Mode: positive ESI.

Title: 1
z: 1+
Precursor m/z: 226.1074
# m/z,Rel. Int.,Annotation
67.0550,6,C5H7+
69.0707,7,C5H9+
72.0815,7,C4H10N+
76.0400,35,C2H6NO2+
81.0705,9,C6H9+
107.0860,8,C8H11+
109.1015,100,C8H13+
123.1171,33,C9H15+
133.1013,6,C10H13+
149.0963,12,C10H13O+
151.1119,14,C10H15O+
158.0813,10,C7H12NO3+
167.0705,9,C9H11O3+
167.1068,13,C10H15O2+
170.0813,8,C8H12NO3+
180.1020,26,C10H14NO2+
180.1382,17,
226.1076,39,C11H16NO4+ (precursor)
Result: Best ion formula, uncertain: C11H16NO4+. May be an in-source fragment. Elutes at 10.5 min.

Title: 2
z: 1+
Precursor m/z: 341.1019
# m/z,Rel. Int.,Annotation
81.0706,6,C6H9+
93.0705,6,C7H9+
95.0497,11,C6H7O+
95.0862,6,C7H11+
109.0652,6,C7H9O+
109.1017,5,
166.1229,10,
233.0598,6,C16H9O2+
234.0678,6,
237.0913,28,C16H13O2+
247.0756,8,C17H11O2+
250.0630,7,
265.0863,100,C17H13O3+
282.0894,8,
291.0660,17,C18H11O4+
297.1128,21,C18H17O4+
308.0684,5,
323.0921,26,C19H15O5+
Result: Ion C19H17O6+, likely [M+H]+ of C19H16O6; structure open. Elutes at 10.8 min.

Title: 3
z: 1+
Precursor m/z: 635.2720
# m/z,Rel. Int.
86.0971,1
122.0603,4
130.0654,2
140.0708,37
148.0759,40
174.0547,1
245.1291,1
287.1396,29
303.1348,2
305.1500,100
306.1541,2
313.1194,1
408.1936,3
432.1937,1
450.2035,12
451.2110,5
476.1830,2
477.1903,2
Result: Unassigned. Elutes at 10.7 min.

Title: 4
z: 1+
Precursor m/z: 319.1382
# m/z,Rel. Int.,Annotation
59.0500,4,
69.0707,3,
71.0135,2,
73.0292,4,C3H5O2+
81.0705,32,C6H9+
85.0290,20,C4H5O2+
97.0290,2,
97.0654,2,
97.1017,3,
99.0810,2,
103.0395,2,
107.0859,29,C8H11+
113.0237,15,C5H5O3+
125.0963,100,C8H13O+
131.0341,6,C5H7O4+
141.0184,14,C6H5O4+
143.1068,11,C8H15O2+
159.0290,7,C6H7O5+
Result: Ion formula C14H23O8+; adduct and structure open. Elutes at 10.6 min.

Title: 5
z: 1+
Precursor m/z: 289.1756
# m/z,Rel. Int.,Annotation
60.0453,53,C2H6NO+
69.0707,7,C5H9+
81.0706,10,C6H9+
86.0971,100,C5H12N+
93.0705,8,C7H9+
95.0498,12,C6H7O+
95.0861,14,C7H11+
97.0654,15,C6H9O+
107.0861,10,C8H11+
109.1016,7,C8H13+
119.0859,9,C9H11+
123.0808,7,C8H11O+
130.0866,30,C6H12NO2+
132.1022,66,C6H14NO2+
158.0814,17,C7H12NO3+
173.1293,8,C8H17N2O2+
186.1279,10,
225.1604,7,C12H21N2O2+
Result: Ion C13H25N2O5+, likely [M+H]+ of C13H24N2O5; structure open. Elutes at 10.7 min.

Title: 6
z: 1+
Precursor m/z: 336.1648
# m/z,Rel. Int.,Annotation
59.0500,1,
69.0706,1,
73.0291,2,
81.0705,14,C6H9+
85.0290,8,C4H5O2+
95.0861,1,
97.0653,3,
97.1017,2,
101.0603,1,
107.0859,14,C8H11+
109.1016,1,
113.0237,6,C5H5O3+
125.0963,100,C8H13O+
131.0340,3,
141.0184,7,C6H5O4+
143.1068,31,C8H15O2+
159.0289,9,C6H7O5+
319.1389,1,
Result: Ion C14H26NO8+, likely [M+NH4]+ of C14H22O8; structure open. Elutes at 10.6 min.

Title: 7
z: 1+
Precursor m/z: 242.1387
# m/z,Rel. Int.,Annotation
69.0707,11,C5H9+
76.0401,16,C2H6NO2+
85.0655,11,C5H9O+
97.1018,12,C7H13+
111.1174,13,C8H15+
121.1016,23,C9H13+
139.1120,59,C9H15O+
157.1226,100,C9H17O2+
161.0964,15,C11H13O+
165.0914,19,C10H13O2+
167.1070,14,C10H15O2+
168.1386,25,C10H18NO+
179.1071,42,C11H15O2+
185.1177,16,C10H17O3+
196.1336,30,C11H18NO2+
203.1283,30,C10H19O4+
207.1021,14,C12H15O3+
214.1442,11,C11H20NO3+
Result: Ion formula C12H20NO4+; adduct and structure open. Elutes at 10.7 min.

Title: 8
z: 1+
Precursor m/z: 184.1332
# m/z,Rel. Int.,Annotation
69.0708,34,C5H9+
79.0549,19,C6H7+
81.0707,35,C6H9+
93.0705,38,C7H9+
95.0862,26,C7H11+
97.0654,21,C6H9O+
97.1018,33,C7H13+
107.0860,29,C8H11+
121.0652,26,C8H9O+
121.1016,100,C9H13+
123.0809,19,C8H11O+
138.1280,52,C9H16N+
139.1121,65,C9H15O+
149.0965,25,C10H13O+
153.0551,18,
156.1387,21,C9H18NO+
166.1224,18,C10H16NO+
184.1336,72,C10H18NO2+ (precursor)
Result: Ion formula C10H18NO2+; adduct and structure open. Elutes at 10.8 min.

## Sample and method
Organism: Mus musculus
Mass spectrometer: Q-Exactive
Study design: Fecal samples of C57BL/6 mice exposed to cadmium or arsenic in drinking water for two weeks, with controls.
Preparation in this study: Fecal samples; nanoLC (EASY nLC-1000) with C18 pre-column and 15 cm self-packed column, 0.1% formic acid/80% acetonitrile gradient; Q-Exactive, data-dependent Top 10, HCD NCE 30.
Strain: C57BL/6
Medium: drinking water
Time: 2 weeks exposure
Method: nanoLC Q-Exactive positive DDA
Material: feces
Title: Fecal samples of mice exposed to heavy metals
